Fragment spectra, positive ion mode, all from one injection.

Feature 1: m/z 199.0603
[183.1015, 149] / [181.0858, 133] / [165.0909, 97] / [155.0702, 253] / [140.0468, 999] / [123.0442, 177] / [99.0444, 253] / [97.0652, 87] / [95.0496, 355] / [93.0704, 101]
Likely formula C9H10O5 ([M+H]+, ion C9H11O5+). Likely class: Benzene and substituted derivatives. Estimated probability 1.00. Elutes at 1.7 min.
Peaks: 155.0702 C8H11O3+ loss of CO2 | 140.0468 C7H8O3+• | 123.0442 C7H7O2+ loss of C2H4O3 | 99.0444 C5H7O2+ | 97.0652 C6H9O+ | 95.0496 C6H7O+ | 93.0704 C7H9+
Candidates for C9H10O5 [M+H]+, with the chance of each: Syringic acid, COc1cc(C(=O)O)cc(OC)c1O 12% | 3-Hydroxy-4,5-dimethoxybenzoic acid, COc1cc(C(=O)O)cc(O)c1OC 9% | none of these 79%

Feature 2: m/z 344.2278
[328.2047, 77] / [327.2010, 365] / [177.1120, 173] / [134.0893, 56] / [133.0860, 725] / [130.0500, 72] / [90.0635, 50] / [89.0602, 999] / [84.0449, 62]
C14H30O8, seen as [M+NH4]+; assigned to heptaethylene glycol, OCCOCCOCCOCCOCCOCCOCCO. Likely class: Organooxygen compounds. Estimated probability 0.96. Elutes at 1.8 min.
Peaks: 327.2010 C14H31O8+ loss of NH3 | 177.1120 C8H17O4+ | 133.0860 C6H13O3+ | 89.0602 C4H9O2+
Candidates for C14H30O8 [M+NH4]+, with the chance of each: heptaethylene glycol, OCCOCCOCCOCCOCCOCCOCCO 96% | none of these 4%

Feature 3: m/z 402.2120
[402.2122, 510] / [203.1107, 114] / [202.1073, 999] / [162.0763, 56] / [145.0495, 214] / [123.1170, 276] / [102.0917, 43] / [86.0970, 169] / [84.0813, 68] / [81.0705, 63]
Likely formula C19H31NO8 ([M+H]+, ion C19H32NO8+). Estimated probability 0.96. Elutes at 1.8 min.
Peaks: 402.2122 C19H32NO8+ precursor | 202.1073 C9H16NO4+ | 162.0763 C6H12NO4+ | 145.0495 C6H9O4+ | 123.1170 C9H15+ | 102.0917 C5H12NO+ | 86.0970 C5H12N+ | 84.0813 C5H10N+ | 81.0705 C6H9+
Candidates for C19H31NO8 [M+H]+, with the chance of each: CC1(C)CC(OC(=O)CCC(=O)O)CC(C)(C)N1CCOC(=O)CCC(=O)O (in silico) 22% | none of these 78%

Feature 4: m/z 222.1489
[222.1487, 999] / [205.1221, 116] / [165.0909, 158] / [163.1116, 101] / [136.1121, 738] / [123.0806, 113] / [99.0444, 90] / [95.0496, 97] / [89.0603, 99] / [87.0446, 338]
Composition C13H20NO2+; not identified further. Estimated probability 1.00. Elutes at 1.8 min.
Peaks: 222.1487 C13H20NO2+ precursor | 205.1221 C13H17O2+ loss of NH3 | 165.0909 C10H13O2+ loss of C3H7N | 163.1116 C11H15O+ loss of C2H5NO | 136.1121 C9H14N+ loss of C4H6O2 | 123.0806 C8H11O+ loss of C5H9NO | 99.0444 C5H7O2+ | 95.0496 C6H7O+ | 87.0446 C4H7O2+

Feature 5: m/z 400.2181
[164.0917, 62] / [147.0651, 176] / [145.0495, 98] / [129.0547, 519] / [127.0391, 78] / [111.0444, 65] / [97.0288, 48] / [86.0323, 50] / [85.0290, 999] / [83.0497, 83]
Likely formula C16H30O10 ([M+NH4]+, ion C16H34NO10+). Estimated probability 0.94. Elutes at 1.7 min.
Peaks: 164.0917 C6H14NO4+ | 147.0651 C6H11O4+ | 145.0495 C6H9O4+ | 129.0547 C6H9O3+ | 127.0391 C6H7O3+ | 111.0444 C6H7O2+ | 97.0288 C5H5O2+ | 85.0290 C4H5O2+ | 83.0497 C5H7O+
Candidates for C16H30O10 [M+NH4]+, with the chance of each: CCCCOC1OC(COC2OC(C)C(O)C(O)C2O)C(O)C(O)C1O (in silico) 8% | CC1OC(OCC2OC(OC(C)(C)C)C(O)C(O)C2O)C(O)C(O)C1O 6% | CCCCOC1OC(CO)C(O)C(O)C1OC1OC(C)C(O)C(O)C1O (in silico) 4% | CCC(C)OC1OC(COC2OC(C)C(O)C(O)C2O)C(O)C(O)C1O (in silico) 3% | none of these 79%

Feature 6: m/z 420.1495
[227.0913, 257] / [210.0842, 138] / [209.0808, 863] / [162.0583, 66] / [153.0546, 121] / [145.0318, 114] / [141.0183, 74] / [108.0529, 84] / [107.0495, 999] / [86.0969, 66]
Likely formula C17H22O11 ([M+NH4]+, ion C17H26NO11+). Estimated probability 0.95. Elutes at 1.7 min.
Peaks: 227.0913 C11H15O5+ | 209.0808 C11H13O4+ | 153.0546 C8H9O3+ | 141.0183 C6H5O4+ | 107.0495 C7H7O+

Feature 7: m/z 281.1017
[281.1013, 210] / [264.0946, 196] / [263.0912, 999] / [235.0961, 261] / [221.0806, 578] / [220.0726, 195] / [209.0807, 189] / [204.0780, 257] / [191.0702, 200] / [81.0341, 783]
Composition C14H17O6+; not identified further. Estimated probability 0.99. Elutes at 1.9 min.
Peaks: 281.1013 C14H17O6+ precursor | 263.0912 C14H15O5+ loss of H2O | 235.0961 C13H15O4+ loss of CH2O2 | 221.0806 C12H13O4+ loss of C2H4O2 | 220.0726 C12H12O4+• | 209.0807 C11H13O4+ loss of C3H4O2 | 204.0780 C12H12O3+• | 191.0702 C11H11O3+ loss of C3H6O3 | 81.0341 C5H5O+

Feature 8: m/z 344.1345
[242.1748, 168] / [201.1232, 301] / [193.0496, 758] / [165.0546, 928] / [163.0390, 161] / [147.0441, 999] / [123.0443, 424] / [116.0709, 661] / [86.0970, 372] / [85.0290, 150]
Composition C15H22NO8+; not identified further. Estimated probability 1.00. Elutes at 1.8 min.
Peaks: 193.0496 C10H9O4+ | 165.0546 C9H9O3+ | 163.0390 C9H7O3+ | 147.0441 C9H7O2+ | 123.0443 C7H7O2+ | 85.0290 C4H5O2+

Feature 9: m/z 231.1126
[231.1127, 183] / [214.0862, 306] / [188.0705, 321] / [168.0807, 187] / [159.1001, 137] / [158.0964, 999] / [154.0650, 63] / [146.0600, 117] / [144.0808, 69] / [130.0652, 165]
Tetrahydroharman-3-carboxylic acid, C13H14N2O2, [M+H]+, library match (level 2). SMILES CC1NC(C(=O)O)Cc2c1[nH]c1ccccc21. Elutes at 1.9 min.
Peaks: 231.1127 C13H15N2O2+ precursor | 214.0862 C13H12NO2+ loss of NH3 | 188.0705 C11H10NO2+ loss of C2H5N | 168.0807 C12H10N+ loss of CH5NO2 | 158.0964 C11H12N+ loss of C2H3NO2 | 154.0650 C11H8N+ loss of C2H7NO2 | 146.0600 C9H8NO+ loss of C4H7NO | 144.0808 C10H10N+ loss of C3H5NO2 | 130.0652 C9H8N+ indolylmethyl (quinolinium)

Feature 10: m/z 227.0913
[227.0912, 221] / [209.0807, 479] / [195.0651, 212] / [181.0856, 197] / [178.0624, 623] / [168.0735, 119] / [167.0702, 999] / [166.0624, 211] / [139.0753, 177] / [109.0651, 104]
Composition C11H15O5+; not identified further. Estimated probability 1.00. Elutes at 1.8 min.
Peaks: 227.0912 C11H15O5+ precursor | 209.0807 C11H13O4+ loss of H2O | 195.0651 C10H11O4+ loss of CH4O | 181.0856 C10H13O3+ loss of CH2O2 | 178.0624 C10H10O3+• | 167.0702 C9H11O3+ loss of C2H4O2 | 166.0624 C9H10O3+• | 139.0753 C8H11O2+ loss of C3H4O3 | 109.0651 C7H9O+

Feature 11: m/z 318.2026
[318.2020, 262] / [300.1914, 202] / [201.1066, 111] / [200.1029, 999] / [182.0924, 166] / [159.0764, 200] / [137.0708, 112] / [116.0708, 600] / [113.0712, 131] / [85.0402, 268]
Best ion formula, uncertain: C14H28N3O5+. Estimated probability 0.61. Elutes at 1.7 min.
Peaks: 318.2020 C14H28N3O5+ precursor | 300.1914 C14H26N3O4+ loss of H2O | 200.1029 C8H14N3O3+ | 159.0764 C6H11N2O3+ | 137.0708 C7H9N2O+ | 116.0708 C5H10NO2+ | 113.0712 C5H9N2O+ | 85.0402 C3H5N2O+

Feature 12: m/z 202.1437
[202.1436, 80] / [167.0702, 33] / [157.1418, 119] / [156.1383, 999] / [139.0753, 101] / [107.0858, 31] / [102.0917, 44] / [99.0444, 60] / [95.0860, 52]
Likely formula C10H19NO3 ([M+H]+, ion C10H20NO3+). Estimated probability 0.85. Elutes at 1.8 min.
Peaks: 202.1436 C10H20NO3+ precursor | 156.1383 C9H18NO+ loss of CH2O2 | 139.0753 C8H11O2+ loss of C2H9NO | 102.0917 C5H12NO+ | 99.0444 C5H7O2+ | 95.0860 C7H11+

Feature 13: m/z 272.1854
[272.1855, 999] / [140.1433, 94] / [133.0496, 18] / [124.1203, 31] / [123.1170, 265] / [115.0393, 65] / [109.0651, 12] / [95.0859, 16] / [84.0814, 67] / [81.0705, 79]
Likely formula C14H25NO4 ([M+H]+, ion C14H26NO4+). Estimated probability 0.97. Elutes at 1.9 min.
Peaks: 272.1855 C14H26NO4+ precursor | 140.1433 C9H18N+ | 133.0496 C5H9O4+ | 123.1170 C9H15+ | 115.0393 C5H7O3+ | 109.0651 C7H9O+ | 95.0859 C7H11+ | 84.0814 C5H10N+ | 81.0705 C6H9+
Candidates for C14H25NO4 [M+H]+, with the chance of each: CC1(C)CC(OC(=O)CCCC(=O)O)CC(C)(C)N1 39% | COC(=O)CCC(=O)OC1CC(C)(C)NC(C)(C)C1 24% | CC(CC(=O)OC1CC(C)(C)NC(C)(C)C1)C(=O)O 5% | none of these 32%

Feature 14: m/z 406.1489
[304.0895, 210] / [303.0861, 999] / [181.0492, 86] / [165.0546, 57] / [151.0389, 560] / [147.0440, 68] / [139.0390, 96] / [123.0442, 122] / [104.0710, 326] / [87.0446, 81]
Likely formula C20H23NO8 ([M+H]+, ion C20H24NO8+). Estimated probability 0.95. Elutes at 1.6 min.
Peaks: 303.0861 C16H15O6+ | 181.0492 C9H9O4+ | 165.0546 C9H9O3+ | 151.0389 C8H7O3+ | 147.0440 C9H7O2+ | 139.0390 C7H7O3+ | 123.0442 C7H7O2+ | 104.0710 C4H10NO2+ | 87.0446 C4H7O2+
Candidates for C20H23NO8 [M+H]+, with the chance of each: O=C(O)CCCNCc1c(O)cc(O)c2c1OC(c1ccc(O)c(O)c1)C(O)C2 (in silico) 20% | none of these 80%

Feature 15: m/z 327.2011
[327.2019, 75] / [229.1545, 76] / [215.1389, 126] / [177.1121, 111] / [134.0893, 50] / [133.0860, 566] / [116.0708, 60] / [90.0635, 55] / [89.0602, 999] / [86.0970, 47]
C14H30O8, seen as [M+H]+; assigned to heptaethylene glycol, OCCOCCOCCOCCOCCOCCOCCO. Estimated probability 0.93. Elutes at 1.9 min.
Peaks: 327.2019 C14H31O8+ precursor | 177.1121 C8H17O4+ | 133.0860 C6H13O3+ | 89.0602 C4H9O2+
Candidates for C14H30O8 [M+H]+, with the chance of each: heptaethylene glycol, OCCOCCOCCOCCOCCOCCOCCO 93% | none of these 7%

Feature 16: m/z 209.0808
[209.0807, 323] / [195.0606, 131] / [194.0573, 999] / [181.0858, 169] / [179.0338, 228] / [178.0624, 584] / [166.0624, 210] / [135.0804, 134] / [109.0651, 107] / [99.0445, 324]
Composition C11H13O4+; not identified further. Estimated probability 0.99. Elutes at 1.9 min.
Peaks: 209.0807 C11H13O4+ precursor | 194.0573 C10H10O4+• | 181.0858 C10H13O3+ loss of CO | 179.0338 C9H7O4+ loss of C2H6 | 178.0624 C10H10O3+• | 166.0624 C9H10O3+• | 135.0804 C9H11O+ loss of C2H2O3 | 109.0651 C7H9O+ | 99.0445 C5H7O2+

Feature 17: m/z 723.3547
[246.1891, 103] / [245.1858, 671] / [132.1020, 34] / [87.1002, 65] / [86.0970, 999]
No confident match or formula. Elutes at 1.9 min.

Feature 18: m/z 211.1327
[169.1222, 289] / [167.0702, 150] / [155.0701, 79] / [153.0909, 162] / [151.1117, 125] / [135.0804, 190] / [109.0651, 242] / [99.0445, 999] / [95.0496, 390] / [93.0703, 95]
Composition C12H19O3+; not identified further. Estimated probability 1.00. Elutes at 1.8 min.
Peaks: 169.1222 C10H17O2+ loss of C2H2O | 167.0702 C9H11O3+ loss of C3H8 | 155.0701 C8H11O3+ loss of C4H8 | 153.0909 C9H13O2+ loss of C3H6O | 151.1117 C10H15O+ loss of C2H4O2 | 135.0804 C9H11O+ loss of C3H8O2 | 109.0651 C7H9O+ | 99.0445 C5H7O2+ | 95.0496 C6H7O+ | 93.0703 C7H9+

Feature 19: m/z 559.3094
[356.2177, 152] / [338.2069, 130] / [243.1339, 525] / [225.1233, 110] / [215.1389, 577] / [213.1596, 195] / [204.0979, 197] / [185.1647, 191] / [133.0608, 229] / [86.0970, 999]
Likely formula C24H42N6O9 ([M+H]+, ion C24H43N6O9+). Estimated probability 0.96. Elutes at 1.8 min.
Peaks: 356.2177 C17H30N3O5+ | 338.2069 C17H28N3O4+ | 243.1339 C11H19N2O4+ | 225.1233 C11H17N2O3+ | 215.1389 C10H19N2O3+ | 213.1596 C11H21N2O2+ | 204.0979 C7H14N3O4+ | 185.1647 C10H21N2O+ | 133.0608 C4H9N2O3+ | 86.0970 C5H12N+

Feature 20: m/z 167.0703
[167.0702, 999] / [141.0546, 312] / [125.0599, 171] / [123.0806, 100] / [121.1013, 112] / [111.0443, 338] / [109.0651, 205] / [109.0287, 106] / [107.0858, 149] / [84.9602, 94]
Composition C9H11O3+; not identified further. Estimated probability 1.00. Elutes at 1.8 min.
Peaks: 167.0702 C9H11O3+ precursor | 141.0546 C7H9O3+ loss of C2H2 | 125.0599 C7H9O2+ loss of C2H2O | 123.0806 C8H11O+ loss of CO2 | 111.0443 C6H7O2+ loss of C3H4O | 109.0651 C7H9O+ loss of C2H2O2 | 109.0287 C6H5O2+ loss of C3H6O

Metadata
Listed for the study as a whole: Homo sapiens, environmental samples
Acquired on: Orbitrap (Q-Exactive)
Preparation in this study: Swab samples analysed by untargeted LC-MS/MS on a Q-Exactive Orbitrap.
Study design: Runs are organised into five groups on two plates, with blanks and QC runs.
Sample: material: swab
Repository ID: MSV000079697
